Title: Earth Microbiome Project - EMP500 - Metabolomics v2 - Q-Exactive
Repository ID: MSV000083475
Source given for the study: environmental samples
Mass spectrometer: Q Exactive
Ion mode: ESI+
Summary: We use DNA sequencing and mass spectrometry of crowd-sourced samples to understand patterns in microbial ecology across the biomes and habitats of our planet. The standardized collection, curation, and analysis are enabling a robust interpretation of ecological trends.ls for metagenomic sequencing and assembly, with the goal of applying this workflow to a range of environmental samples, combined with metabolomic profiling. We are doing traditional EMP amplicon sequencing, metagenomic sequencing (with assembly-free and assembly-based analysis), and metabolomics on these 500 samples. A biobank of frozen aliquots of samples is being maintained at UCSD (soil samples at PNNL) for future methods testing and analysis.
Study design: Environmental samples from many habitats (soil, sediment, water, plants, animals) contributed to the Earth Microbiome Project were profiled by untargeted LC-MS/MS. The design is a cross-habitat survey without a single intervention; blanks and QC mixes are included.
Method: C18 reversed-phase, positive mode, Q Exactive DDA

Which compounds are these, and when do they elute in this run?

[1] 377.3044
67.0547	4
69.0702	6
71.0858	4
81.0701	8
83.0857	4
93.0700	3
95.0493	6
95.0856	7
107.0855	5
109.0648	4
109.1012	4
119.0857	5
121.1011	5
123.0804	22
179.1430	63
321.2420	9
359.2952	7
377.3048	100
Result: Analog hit: FA 18:3;O2 | [M+H-H2O]+ | delta +84.0939 | +C6H12. Ion formula C24H41O3+. The formula is firmer than the structure. Observed at 7.6 min.
Peak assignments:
67.0547 = C5H7+
69.0702 = C5H9+
71.0858 = C5H11+
81.0701 = C6H9+
83.0857 = C6H11+
93.0700 = C7H9+
95.0493 = C6H7O+
95.0856 = C7H11+
107.0855 = C8H11+
109.0648 = C7H9O+
109.1012 = C8H13+
119.0857 = C9H11+
123.0804 = C8H11O+
179.1430 = C12H19O+
359.2952 = C24H39O2+
377.3048 = C24H41O3+ precursor

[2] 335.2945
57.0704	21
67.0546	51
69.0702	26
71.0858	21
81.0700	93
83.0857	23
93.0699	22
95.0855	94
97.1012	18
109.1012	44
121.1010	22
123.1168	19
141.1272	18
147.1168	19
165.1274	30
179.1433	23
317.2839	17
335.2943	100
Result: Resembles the [M+H-H2O]+ spectrum of FA 18:2;O (m/z 279.2319); the precursor differs by +C4H8. That gives C22H39O2+. Suggests C4H8 more (longer chain). The link is tentative. Observed at 7.2 min.
Peak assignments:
57.0704 = C4H9+
67.0546 = C5H7+
69.0702 = C5H9+
71.0858 = C5H11+
81.0700 = C6H9+
83.0857 = C6H11+
93.0699 = C7H9+
95.0855 = C7H11+
97.1012 = C7H13+
109.1012 = C8H13+
141.1272 = C9H17O+
165.1274 = C11H17O+
317.2839 = C22H37O+
335.2943 = C22H39O2+ precursor

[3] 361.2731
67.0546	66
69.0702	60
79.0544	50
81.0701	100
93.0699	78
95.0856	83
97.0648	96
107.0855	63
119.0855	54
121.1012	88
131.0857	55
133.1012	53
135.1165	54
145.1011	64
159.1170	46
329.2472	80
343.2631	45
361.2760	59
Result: Level 3: related to the [M+H-H2O]+ ion of Androsterone, CC12CCC3C(CCC4CC(O)CCC43C)C1CCC2=O, with +C4H8O2 (+88.0524 Da). Ion formula C23H37O3+. The link is tentative. Observed at 7.2 min.
Peak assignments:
67.0546 = C5H7+
69.0702 = C5H9+
79.0544 = C6H7+
81.0701 = C6H9+
93.0699 = C7H9+
95.0856 = C7H11+
97.0648 = C6H9O+
107.0855 = C8H11+
119.0855 = C9H11+
343.2631 = C23H35O2+
361.2760 = C23H37O3+ precursor

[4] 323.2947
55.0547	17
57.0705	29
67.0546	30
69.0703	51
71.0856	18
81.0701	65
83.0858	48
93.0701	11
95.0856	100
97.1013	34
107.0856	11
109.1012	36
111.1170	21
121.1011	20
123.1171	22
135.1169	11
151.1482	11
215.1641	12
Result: Composition C21H39O2+; not identified further. Confidence 1.00. Observed at 8.3 min.
Peak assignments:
55.0547 = C4H7+
57.0705 = C4H9+
67.0546 = C5H7+
69.0703 = C5H9+
71.0856 = C5H11+
81.0701 = C6H9+
83.0858 = C6H11+
93.0701 = C7H9+
95.0856 = C7H11+
97.1013 = C7H13+
107.0856 = C8H11+
109.1012 = C8H13+
111.1170 = C8H15+
151.1482 = C11H19+

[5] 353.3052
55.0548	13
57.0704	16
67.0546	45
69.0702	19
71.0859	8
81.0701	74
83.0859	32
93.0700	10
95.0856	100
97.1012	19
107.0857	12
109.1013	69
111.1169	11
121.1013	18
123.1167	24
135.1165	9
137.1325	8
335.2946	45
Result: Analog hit: FA 18:1;O2 | [M+H-H2O]+ | delta +56.0626 | +C4H8. Ion formula C22H41O3+. Probably C4H8 more (longer chain); the site is not known. The formula is firmer than the structure. Observed at 8.1 min.
Peak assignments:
55.0548 = C4H7+
57.0704 = C4H9+
67.0546 = C5H7+
69.0702 = C5H9+
71.0859 = C5H11+
81.0701 = C6H9+
83.0859 = C6H11+
93.0700 = C7H9+
95.0856 = C7H11+
97.1012 = C7H13+
107.0857 = C8H11+
109.1013 = C8H13+
111.1169 = C8H15+
137.1325 = C10H17+
335.2946 = C22H39O2+

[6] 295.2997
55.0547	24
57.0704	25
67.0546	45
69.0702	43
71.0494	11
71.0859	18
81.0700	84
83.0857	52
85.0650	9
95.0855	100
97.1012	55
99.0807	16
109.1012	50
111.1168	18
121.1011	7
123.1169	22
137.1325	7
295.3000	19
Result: Composition C20H39O+; not identified further. Confidence 0.99. Observed at 7.5 min.
Peak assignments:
55.0547 = C4H7+
57.0704 = C4H9+
67.0546 = C5H7+
69.0702 = C5H9+
71.0494 = C4H7O+
71.0859 = C5H11+
81.0700 = C6H9+
83.0857 = C6H11+
85.0650 = C5H9O+
95.0855 = C7H11+
97.1012 = C7H13+
99.0807 = C6H11O+
109.1012 = C8H13+
111.1168 = C8H15+
137.1325 = C10H17+
295.3000 = C20H39O+ precursor

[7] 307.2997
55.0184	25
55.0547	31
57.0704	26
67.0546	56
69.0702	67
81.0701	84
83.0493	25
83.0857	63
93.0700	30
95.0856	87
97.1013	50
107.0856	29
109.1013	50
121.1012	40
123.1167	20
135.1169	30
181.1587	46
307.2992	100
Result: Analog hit: FA 18:1 | [M+H-H2O]+ | delta +42.0470 | +C3H6. Ion formula C21H39O+. Probably C3H6 more (longer chain); the site is not known. Observed at 8.2 min.
Peak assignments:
55.0547 = C4H7+
57.0704 = C4H9+
67.0546 = C5H7+
69.0702 = C5H9+
81.0701 = C6H9+
83.0857 = C6H11+
93.0700 = C7H9+
95.0856 = C7H11+
97.1013 = C7H13+
107.0856 = C8H11+
109.1013 = C8H13+
181.1587 = C12H21O+
307.2992 = C21H39O+ precursor

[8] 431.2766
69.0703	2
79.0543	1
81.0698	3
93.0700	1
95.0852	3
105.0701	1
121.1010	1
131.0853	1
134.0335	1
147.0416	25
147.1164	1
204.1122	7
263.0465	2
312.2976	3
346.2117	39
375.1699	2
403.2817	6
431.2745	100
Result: Composition C24H40NaO5+; not identified further. Another ion of the same compound would help confirm this. Confidence 0.92. Observed at 7.6 min.
Peak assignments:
81.0698 = C6H9+
95.0852 = C7H11+
147.0416 = C7H8NaO2+
346.2117 = C19H31NaO4+•
403.2817 = C23H40NaO4+
431.2745 = C24H40NaO5+ precursor

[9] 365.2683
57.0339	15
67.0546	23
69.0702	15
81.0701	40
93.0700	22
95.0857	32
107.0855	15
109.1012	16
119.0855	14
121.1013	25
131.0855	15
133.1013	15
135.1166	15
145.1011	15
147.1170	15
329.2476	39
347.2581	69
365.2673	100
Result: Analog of FA 20:3; mass difference +58.0055, +C2H2O2. Formula C22H36O4, [M+H]+. Treat the relationship as a lead only. Observed at 6.9 min.
Peak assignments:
67.0546 = C5H7+
69.0702 = C5H9+
81.0701 = C6H9+
93.0700 = C7H9+
95.0857 = C7H11+
107.0855 = C8H11+
109.1012 = C8H13+
119.0855 = C9H11+
329.2476 = C22H33O2+
347.2581 = C22H35O3+
365.2673 = C22H37O4+ precursor

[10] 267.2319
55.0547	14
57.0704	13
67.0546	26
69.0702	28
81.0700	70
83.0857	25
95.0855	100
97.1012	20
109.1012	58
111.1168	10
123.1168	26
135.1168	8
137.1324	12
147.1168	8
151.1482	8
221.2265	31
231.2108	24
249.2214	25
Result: Level 3: related to the [M+H-2H2O]+ ion of 8-hydroxy-8-(3-octyloxiran-2-yl)octanoic acid, CCCCCCCCC1OC1C(O)CCCCCCC(=O)O, with -C (-12.0000 Da). That gives C17H31O2+. Treat the relationship as a lead only. Observed at 6.9 min.
Peak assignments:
55.0547 = C4H7+
57.0704 = C4H9+
67.0546 = C5H7+
69.0702 = C5H9+
81.0700 = C6H9+
83.0857 = C6H11+
95.0855 = C7H11+
97.1012 = C7H13+
109.1012 = C8H13+
111.1168 = C8H15+
137.1324 = C10H17+
151.1482 = C11H19+
221.2265 = C16H29+
231.2108 = C17H27+
249.2214 = C17H29O+

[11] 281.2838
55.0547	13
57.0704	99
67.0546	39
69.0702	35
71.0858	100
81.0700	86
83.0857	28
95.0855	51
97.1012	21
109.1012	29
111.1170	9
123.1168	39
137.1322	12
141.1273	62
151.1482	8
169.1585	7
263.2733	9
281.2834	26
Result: Composition C19H37O+; not identified further. Confidence 1.00. Observed at 7.8 min.
Peak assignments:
55.0547 = C4H7+
57.0704 = C4H9+
67.0546 = C5H7+
69.0702 = C5H9+
71.0858 = C5H11+
81.0700 = C6H9+
83.0857 = C6H11+
95.0855 = C7H11+
97.1012 = C7H13+
109.1012 = C8H13+
111.1170 = C8H15+
137.1322 = C10H17+
141.1273 = C9H17O+
151.1482 = C11H19+
169.1585 = C11H21O+
263.2733 = C19H35+
281.2834 = C19H37O+ precursor

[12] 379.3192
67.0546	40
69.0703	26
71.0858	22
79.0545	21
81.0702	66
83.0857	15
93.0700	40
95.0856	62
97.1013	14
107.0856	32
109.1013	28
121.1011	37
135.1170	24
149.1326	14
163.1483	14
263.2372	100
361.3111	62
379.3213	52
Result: Composition C24H43O3+; not identified further. Confidence 0.99. Observed at 8.3 min.
Peak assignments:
67.0546 = C5H7+
69.0703 = C5H9+
71.0858 = C5H11+
79.0545 = C6H7+
81.0702 = C6H9+
83.0857 = C6H11+
93.0700 = C7H9+
95.0856 = C7H11+
97.1013 = C7H13+
107.0856 = C8H11+
109.1013 = C8H13+
163.1483 = C12H19+
263.2372 = C18H31O+
361.3111 = C24H41O2+
379.3213 = C24H43O3+ precursor

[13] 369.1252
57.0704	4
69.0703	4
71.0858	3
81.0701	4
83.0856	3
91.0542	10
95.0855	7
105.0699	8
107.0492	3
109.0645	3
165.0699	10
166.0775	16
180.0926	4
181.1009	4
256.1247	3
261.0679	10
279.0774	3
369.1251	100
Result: Ion C21H22O4P+, likely [M+H]+ of C21H21O4P; structure open. Confidence 0.97. Observed at 7.2 min.
Peak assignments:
57.0704 = C4H9+
69.0703 = C5H9+
71.0858 = C5H11+
81.0701 = C6H9+
83.0856 = C6H11+
91.0542 = C7H7+
95.0855 = C7H11+
105.0699 = C8H9+
107.0492 = C7H7O+
109.0645 = C7H9O+
165.0699 = C13H9+
166.0775 = C13H10+•
180.0926 = C14H12+•
181.1009 = C14H13+
256.1247 = C20H16+•
261.0679 = C14H14O3P+
279.0774 = C14H16O4P+
369.1251 = C21H22O4P+ precursor

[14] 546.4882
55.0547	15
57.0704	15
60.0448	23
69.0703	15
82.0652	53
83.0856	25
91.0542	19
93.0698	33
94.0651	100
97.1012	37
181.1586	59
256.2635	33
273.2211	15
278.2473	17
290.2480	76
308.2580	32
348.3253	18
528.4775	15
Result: Tentative composition C35H64NO3+. Confidence 0.88. Observed at 8.2 min.
Peak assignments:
55.0547 = C4H7+
57.0704 = C4H9+
60.0448 = C2H6NO+
69.0703 = C5H9+
82.0652 = C5H8N+
83.0856 = C6H11+
91.0542 = C7H7+
93.0698 = C7H9+
94.0651 = C6H8N+
97.1012 = C7H13+
181.1586 = C12H21O+
256.2635 = C16H34NO+
273.2211 = C19H29O+
278.2473 = C18H32NO+
290.2480 = C19H32NO+
308.2580 = C19H34NO2+
348.3253 = C23H42NO+
528.4775 = C35H62NO2+

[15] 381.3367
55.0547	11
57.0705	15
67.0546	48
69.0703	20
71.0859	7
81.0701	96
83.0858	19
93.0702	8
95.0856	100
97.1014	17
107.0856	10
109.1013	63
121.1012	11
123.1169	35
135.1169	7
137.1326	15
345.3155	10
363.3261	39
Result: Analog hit: FA 18:1;O2 | [M+H-H2O]+ | delta +84.0939 | +C6H12. Ion formula C24H45O3+. Probably C6H12 more (longer chain); the site is not known. The scaffold is a hypothesis. Observed at 8.6 min.
Peak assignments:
55.0547 = C4H7+
57.0705 = C4H9+
67.0546 = C5H7+
69.0703 = C5H9+
71.0859 = C5H11+
81.0701 = C6H9+
83.0858 = C6H11+
93.0702 = C7H9+
95.0856 = C7H11+
97.1014 = C7H13+
107.0856 = C8H11+
109.1013 = C8H13+
137.1326 = C10H17+
345.3155 = C24H41O+
363.3261 = C24H43O2+

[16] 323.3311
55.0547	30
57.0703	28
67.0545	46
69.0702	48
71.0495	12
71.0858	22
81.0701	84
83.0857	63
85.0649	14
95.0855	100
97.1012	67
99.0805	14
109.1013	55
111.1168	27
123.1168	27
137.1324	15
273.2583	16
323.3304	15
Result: Composition C22H43O+; not identified further. Confidence 0.99. Observed at 8.2 min.
Peak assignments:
55.0547 = C4H7+
57.0703 = C4H9+
67.0545 = C5H7+
69.0702 = C5H9+
71.0495 = C4H7O+
71.0858 = C5H11+
81.0701 = C6H9+
83.0857 = C6H11+
85.0649 = C5H9O+
95.0855 = C7H11+
97.1012 = C7H13+
99.0805 = C6H11O+
109.1013 = C8H13+
111.1168 = C8H15+
137.1324 = C10H17+
323.3304 = C22H43O+ precursor

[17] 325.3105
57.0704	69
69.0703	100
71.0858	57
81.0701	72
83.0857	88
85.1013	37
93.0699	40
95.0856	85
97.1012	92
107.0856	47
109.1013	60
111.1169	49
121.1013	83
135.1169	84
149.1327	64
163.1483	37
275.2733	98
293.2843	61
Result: Composition C21H41O2+; not identified further. Likely class: Fatty Acyls. Confidence 1.00. Observed at 8.6 min.
Peak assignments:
57.0704 = C4H9+
69.0703 = C5H9+
71.0858 = C5H11+
81.0701 = C6H9+
83.0857 = C6H11+
85.1013 = C6H13+
93.0699 = C7H9+
95.0856 = C7H11+
97.1012 = C7H13+
107.0856 = C8H11+
109.1013 = C8H13+
111.1169 = C8H15+
163.1483 = C12H19+
275.2733 = C20H35+
293.2843 = C20H37O+

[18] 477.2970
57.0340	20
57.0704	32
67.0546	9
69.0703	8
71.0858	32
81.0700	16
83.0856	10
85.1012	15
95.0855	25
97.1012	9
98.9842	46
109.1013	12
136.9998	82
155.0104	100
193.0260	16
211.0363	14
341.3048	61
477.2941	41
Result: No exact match. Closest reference: LPA 18:0 ([M+Na]+ 461.2639), shifted by +16.0313 (+CH4). That gives C22H47O7P ([M+Na]+). Treat the relationship as a lead only. Observed at 7.0 min.
Peak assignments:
57.0340 = C3H5O+
57.0704 = C4H9+
67.0546 = C5H7+
69.0703 = C5H9+
71.0858 = C5H11+
81.0700 = C6H9+
83.0856 = C6H11+
85.1012 = C6H13+
95.0855 = C7H11+
97.1012 = C7H13+
109.1013 = C8H13+
341.3048 = C21H41O3+
477.2941 = C22H47NaO7P+ precursor

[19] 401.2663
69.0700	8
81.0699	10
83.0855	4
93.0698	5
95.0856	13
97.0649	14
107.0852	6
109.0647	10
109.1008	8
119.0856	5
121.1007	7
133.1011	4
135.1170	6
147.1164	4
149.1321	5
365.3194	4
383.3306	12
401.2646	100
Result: Composition C23H38NaO4+; not identified further. Another ion of the same compound would help confirm this. Confidence 0.94. Observed at 7.9 min.
Peak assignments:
69.0700 = C5H9+
81.0699 = C6H9+
83.0855 = C6H11+
93.0698 = C7H9+
95.0856 = C7H11+
97.0649 = C6H9O+
107.0852 = C8H11+
109.0647 = C7H9O+
109.1008 = C8H13+
119.0856 = C9H11+
401.2646 = C23H38NaO4+ precursor

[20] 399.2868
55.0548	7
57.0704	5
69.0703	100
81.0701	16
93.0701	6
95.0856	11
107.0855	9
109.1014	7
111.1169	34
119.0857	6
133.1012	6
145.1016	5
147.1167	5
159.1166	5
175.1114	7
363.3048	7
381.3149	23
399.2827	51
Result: Composition C24H40NaO3+; not identified further. Another ion of the same compound would help confirm this. Confidence 0.96. Observed at 8.6 min.
Peak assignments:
55.0548 = C4H7+
57.0704 = C4H9+
69.0703 = C5H9+
81.0701 = C6H9+
93.0701 = C7H9+
95.0856 = C7H11+
107.0855 = C8H11+
109.1014 = C8H13+
111.1169 = C8H15+
119.0857 = C9H11+
175.1114 = C12H15O+
399.2827 = C24H40NaO3+ precursor

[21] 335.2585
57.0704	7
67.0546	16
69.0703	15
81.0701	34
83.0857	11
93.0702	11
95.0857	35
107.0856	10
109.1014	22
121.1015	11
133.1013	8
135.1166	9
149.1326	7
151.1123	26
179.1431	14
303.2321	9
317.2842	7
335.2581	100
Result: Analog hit: FA 20:2;O | [M+H-H2O]+ | delta +27.9949 | +CO. Ion formula C21H35O3+. The link is tentative. Observed at 8.5 min.
Peak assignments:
57.0704 = C4H9+
67.0546 = C5H7+
69.0703 = C5H9+
81.0701 = C6H9+
83.0857 = C6H11+
93.0702 = C7H9+
95.0857 = C7H11+
107.0856 = C8H11+
109.1014 = C8H13+
151.1123 = C10H15O+
179.1431 = C12H19O+
335.2581 = C21H35O3+ precursor

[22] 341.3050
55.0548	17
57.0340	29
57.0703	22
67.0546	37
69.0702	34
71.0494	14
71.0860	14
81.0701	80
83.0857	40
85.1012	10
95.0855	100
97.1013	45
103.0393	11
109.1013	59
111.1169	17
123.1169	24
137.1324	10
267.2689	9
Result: Level 3: related to FA 22:1, with +O -CH2 (+1.9793 Da). Formula C21H40O3, [M+H]+. Treat the relationship as a lead only. Observed at 8.2 min.
Peak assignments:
55.0548 = C4H7+
57.0340 = C3H5O+
57.0703 = C4H9+
67.0546 = C5H7+
69.0702 = C5H9+
71.0494 = C4H7O+
71.0860 = C5H11+
81.0701 = C6H9+
83.0857 = C6H11+
85.1012 = C6H13+
95.0855 = C7H11+
97.1013 = C7H13+
109.1013 = C8H13+
111.1169 = C8H15+
137.1324 = C10H17+

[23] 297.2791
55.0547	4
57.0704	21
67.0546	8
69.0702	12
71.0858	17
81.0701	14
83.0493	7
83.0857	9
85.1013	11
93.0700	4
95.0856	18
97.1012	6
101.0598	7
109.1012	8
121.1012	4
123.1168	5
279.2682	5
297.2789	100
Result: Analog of FA 22:1; mass difference -42.0470, -C3H6. Ion C19H37O2+, neutral C19H36O2. Suggests C3H6 fewer (shorter chain). The link is tentative. Observed at 7.3 min.
Peak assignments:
55.0547 = C4H7+
57.0704 = C4H9+
67.0546 = C5H7+
69.0702 = C5H9+
71.0858 = C5H11+
81.0701 = C6H9+
83.0493 = C5H7O+
83.0857 = C6H11+
85.1013 = C6H13+
93.0700 = C7H9+
95.0856 = C7H11+
97.1012 = C7H13+
109.1012 = C8H13+
279.2682 = C19H35O+
297.2789 = C19H37O2+ precursor

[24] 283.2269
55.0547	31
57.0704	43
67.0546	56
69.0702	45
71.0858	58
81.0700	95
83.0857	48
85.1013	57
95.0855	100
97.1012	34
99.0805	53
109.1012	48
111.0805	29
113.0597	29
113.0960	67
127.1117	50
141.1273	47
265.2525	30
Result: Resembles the [M+H-H2O]+ spectrum of MG 16:1 (m/z 311.2581); the precursor differs by -C2H4. Ion formula C17H31O3+. Treat the relationship as a lead only. Observed at 7.1 min.
Peak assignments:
55.0547 = C4H7+
57.0704 = C4H9+
67.0546 = C5H7+
69.0702 = C5H9+
71.0858 = C5H11+
81.0700 = C6H9+
83.0857 = C6H11+
85.1013 = C6H13+
95.0855 = C7H11+
97.1012 = C7H13+
99.0805 = C6H11O+
109.1012 = C8H13+
111.0805 = C7H11O+
113.0960 = C7H13O+
127.1117 = C8H15O+
141.1273 = C9H17O+

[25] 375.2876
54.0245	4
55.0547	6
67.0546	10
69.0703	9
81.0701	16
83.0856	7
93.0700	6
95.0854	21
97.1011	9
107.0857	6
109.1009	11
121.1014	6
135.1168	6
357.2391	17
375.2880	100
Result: Composition C22H40NaO3+; not identified further. Another ion of the same compound would help confirm this. Confidence 0.96. Observed at 8.0 min.
Peak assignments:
55.0547 = C4H7+
67.0546 = C5H7+
69.0703 = C5H9+
81.0701 = C6H9+
83.0856 = C6H11+
93.0700 = C7H9+
95.0854 = C7H11+
97.1011 = C7H13+
107.0857 = C8H11+
109.1009 = C8H13+
375.2880 = C22H40NaO3+ precursor
